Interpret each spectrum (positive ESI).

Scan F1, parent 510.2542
67.055 5 C5H7+
69.070 7 C5H9+
70.065 9
99.080 72 C6H11O+
110.072 6
111.044 12 C6H7O2+
127.075 31 C7H11O2+
129.055 20 C6H9O3+
144.102 24
159.101 100 C8H15O3+
176.127 6 C8H18NO3+
183.802 6
272.149 10 C13H22NO5+
304.176 31 C14H26NO6+
Level 4: C22H40NO12+. Observed at 2.5 min.

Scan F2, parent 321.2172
69.034 3 C4H5O+
81.070 3 C6H9+
84.081 44 C5H10N+
86.097 6 C5H12N+
113.071 3 C5H9N2O+
126.091 5 C7H12NO+ (C11H17NO2 lost)
130.086 19 C6H12NO2+ (C12H17NO lost)
137.045 4
150.127 21 C10H16N+ (C8H13NO3 lost)
232.108 5 C14H16O3+•
321.217 100 precursor
Best ion formula, uncertain: C18H29N2O3+. Another ion of the same compound would help confirm this. Estimated probability 0.74. Observed at 2.7 min.

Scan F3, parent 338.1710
84.081 10 C5H10N+
136.051 100 C6H6N3O+
160.112 5 C11H14N+ (C5H10N2O5 lost)
178.122 22 C11H16NO+ (C5H8N2O4 lost)
302.150 11 C16H20N3O3+ (2 H2O lost)
338.167 8 precursor
Best ion formula, uncertain: C16H24N3O5+. Estimated probability 0.61. Observed at 2.7 min.

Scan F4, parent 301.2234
70.065 36 C4H8N+
84.081 24 C5H10N+
100.112 18 C6H14N+
116.071 35 C5H10NO2+ (C9H19N3O lost)
123.044 14 C7H7O2+ (C7H22N4O lost)
128.071 12 C6H10NO2+ (C8H19N3O lost)
159.092 36 C10H11N2+ (C4H18N2O3 lost)
168.150 25 C9H18N3+ (C5H11NO3 lost)
170.060 14
195.092 14
254.174 22
283.213 100 C14H27N4O2+ (H2O lost)
285.123 19
301.223 35 precursor
Formula C14H28N4O3 ([M+H]+), rings plus double bonds: 3. No structure assigned. Observed at 2.5 min.

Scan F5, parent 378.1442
59.050 5 C3H7O+
70.065 6 C4H8N+
84.081 14 C5H10N+
110.071 7 C5H8N3+
116.071 4 C5H10NO2+
120.081 4 C8H10N+
122.071 15 C6H8N3+
124.087 15 C6H10N3+
134.071 31 C7H8N3+
240.113 6 C14H14N3O+ (C7H6O3 lost)
241.121 21 C14H15N3O+•
255.065 24 C15H11O4+ (C6H9N3 lost)
360.137 6
378.145 100 precursor
C21H20N3O4+ fits the precursor and fragments; [M+H]+ of C21H19N3O4. Structure not assigned. Observed at 2.6 min.

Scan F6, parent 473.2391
60.056 9
70.065 3 C4H8N+
72.081 56 C4H10N+
84.081 11 C5H10N+
97.076 11 C5H9N2+
114.102 72 C5H12N3+
130.086 4 C6H12NO2+
131.129 30 C5H15N4+
255.102 24 C16H15O3+
297.111 35 C16H15N3O3+•
315.122 9 C18H19O5+ (C6H14N4O lost)
325.107 9 C19H17O5+ (C5H16N4O lost)
456.213 8 C24H30N3O6+ (NH3 lost)
473.239 100 precursor
Ion C24H33N4O6+, likely [M+H]+ of C24H32N4O6; structure open. Estimated probability 0.93. Observed at 3.1 min.

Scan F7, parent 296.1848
70.065 4 C4H8N+
72.081 3 C4H10N+
84.081 12 C5H10N+
123.044 4 C7H7O2+ (C9H19NO2 lost)
136.076 3 C8H10NO+ (C8H16O3 lost)
153.078 3 C8H11NO2+•
216.140 2
234.148 2 C14H20NO2+ (C2H6O2 lost)
260.165 3
278.176 9 C16H24NO3+ (H2O lost)
296.185 100 precursor
Composition C16H26NO4+; not identified further. Estimated probability 0.97. Observed at 2.5 min.

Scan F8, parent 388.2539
70.065 17
84.081 22
86.097 7
89.060 100 C4H9O2+
113.059 16 C6H9O2+
116.070 4
130.086 14
133.086 60 C6H13O3+
144.102 5
147.112 4
177.113 27 C8H17O4+
227.175 13
371.228 15 C16H35O9+ (NH3 lost)
Composition C16H38NO9+; not identified further. Likely class: Organooxygen compounds. Estimated probability 0.99. Observed at 2.5 min.

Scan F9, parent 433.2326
70.065 30 C4H8N+
72.081 84 C4H10N+
84.081 9 C5H10N+
88.039 6 C3H6NO2+
89.107 6 C4H13N2+
130.050 8 C5H8NO3+
149.060 59 C9H9O2+
203.107 6 C13H15O2+
267.101 6
285.112 7 C17H17O4+ (C6H16N2O2 lost)
398.197 18 C23H28NO5+ (H2O + NH3 lost)
415.220 9
416.206 7 C23H30NO6+ (NH3 lost)
433.232 100 precursor
Composition C23H33N2O6+; not identified further. Estimated probability 0.99. Observed at 2.4 min.

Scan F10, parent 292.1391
70.065 4 C4H8N+
82.065 7 C5H8N+
83.049 7 C5H7O+
84.081 6 C5H10N+
100.076 7 C5H10NO+ (C7H12O6 lost)
110.060 19 C6H8NO+ (C6H14O6 lost)
110.072 4
111.044 19 C6H7O2+ (C6H15NO5 lost)
128.070 100 C6H10NO2+ (C6H12O5 lost)
146.081 24 C6H12NO3+ (C6H10O4 lost)
221.092 4
274.128 31 C12H20NO6+ (H2O lost)
292.136 9 precursor
C12H22NO7+ fits the precursor and fragments; [M+H]+ of C12H21NO7. Structure not assigned. Observed at 2.1 min.

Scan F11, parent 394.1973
52.035 5
57.041 6
70.065 14 C4H8N+
84.081 25 C5H10N+
86.096 100 C5H12N+
96.044 31 C5H6NO+
116.070 39 C5H10NO2+
120.081 86 C8H10N+
197.824 6
233.165 39 C14H21N2O+ (C5H7NO5 lost)
251.140 35 C13H19N2O3+ (C6H9NO3 lost)
281.112 12 C13H17N2O5+ (C6H11NO lost)
296.284 6
394.197 51 precursor
Ion C19H28N3O6+, likely [M+H]+ of C19H27N3O6; structure open. Likely class: Carboxylic acids and derivatives. Estimated probability 0.96. Observed at 2.2 min.
Possible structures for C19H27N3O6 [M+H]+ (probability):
- Ile-Phe-Asp, CCC(C)C(N)C(=O)NC(Cc1ccccc1)C(=O)NC(CC(=O)O)C(=O)O: 51%
- Leu-Phe-Asp, CC(C)CC(N)C(=O)NC(Cc1ccccc1)C(=O)NC(CC(=O)O)C(=O)O: 9%
- other: 40%

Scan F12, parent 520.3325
70.065 6
87.044 7 C4H7O2+
89.060 100 C4H9O2+
133.086 64 C6H13O3+
177.112 16 C8H17O4+
Composition C22H50NO12+; not identified further. Likely class: Organooxygen compounds. Estimated probability 0.98. Observed at 2.9 min.

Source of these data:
Organism: Mus musculus
Acquired on: Q Exactive
Sample metadata: treatment: MV; latitude and longitude as deposited: 42.06 N, 87.67 W; time: pre sleep deprivation; sleep: ad libitum; extract: methanol-water (1:1); material: stool; method: C18 reverse phase, positive mode, Q Exactive; strain: C57BL/6N
Dataset: ONR Primary - Stool
Repository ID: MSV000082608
